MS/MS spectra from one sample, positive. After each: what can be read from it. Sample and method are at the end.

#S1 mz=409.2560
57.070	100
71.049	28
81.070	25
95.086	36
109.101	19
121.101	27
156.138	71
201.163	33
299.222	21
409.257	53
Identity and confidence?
Likely formula C21H38O6 ([M+Na]+, ion C21H38NaO6+). Class: Glycerolipids. This ion alone may not settle the call. Retention 526 s.
Peaks:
  409.257 = C21H38NaO6+ (precursor)
  299.222 = C17H31O4+
  201.163 = C15H21+
  121.101 = C9H13+
  109.101 = C8H13+
  95.086 = C7H11+
  81.070 = C6H9+
  71.049 = C4H7O+
  57.070 = C4H9+

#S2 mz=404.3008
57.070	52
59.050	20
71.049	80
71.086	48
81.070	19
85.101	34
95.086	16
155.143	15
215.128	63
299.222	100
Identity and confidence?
Likely formula C21H38O6 ([M+NH4]+, ion C21H42NO6+). Retention 526 s.
Peaks:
  299.222 = C17H31O4+
  215.128 = C11H19O4+
  155.143 = C10H19O+
  95.086 = C7H11+
  85.101 = C6H13+
  81.070 = C6H9+
  71.086 = C5H11+
  71.049 = C4H7O+
  59.050 = C3H7O+
  57.070 = C4H9+

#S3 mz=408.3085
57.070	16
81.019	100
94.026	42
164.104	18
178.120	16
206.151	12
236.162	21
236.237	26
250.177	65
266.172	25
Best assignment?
Unassigned. Retention 530 s.

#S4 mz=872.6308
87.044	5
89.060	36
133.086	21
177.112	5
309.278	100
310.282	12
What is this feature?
Likely formula C44H86O15 ([M+NH4]+, ion C44H90NO15+). Retention 524 s.
Peaks:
  309.278 = C20H37O2+
  177.112 = C8H17O4+
  133.086 = C6H13O3+
  89.060 = C4H9O2+
  87.044 = C4H7O2+
Candidates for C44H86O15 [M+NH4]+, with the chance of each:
  0.20 CCCCCCCCC=CCCCCCCCC(=O)OCCOCCOCCOCCOCCOCCOCCOCCOCCOCCOCCOCCOCCO (in silico)
  0.80 not listed

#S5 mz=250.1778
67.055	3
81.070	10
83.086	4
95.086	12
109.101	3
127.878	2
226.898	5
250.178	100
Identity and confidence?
The ion is C13H25NNaO2+. This ion alone may not settle the call. Retention 530 s.
Peaks:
  250.178 = C13H25NNaO2+ (precursor)
  109.101 = C8H13+
  95.086 = C7H11+
  83.086 = C6H11+
  81.070 = C6H9+
  67.055 = C5H7+

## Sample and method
Species: Escherichia coli
MS platform: Q Exactive
Study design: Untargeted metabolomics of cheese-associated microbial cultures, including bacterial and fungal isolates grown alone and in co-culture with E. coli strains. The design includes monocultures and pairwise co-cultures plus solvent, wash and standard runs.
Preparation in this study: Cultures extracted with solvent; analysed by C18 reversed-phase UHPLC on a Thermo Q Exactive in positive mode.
Method: C18 RP-UHPLC positive, Q Exactive
Study: cheese cultures - Jan 2018
Repository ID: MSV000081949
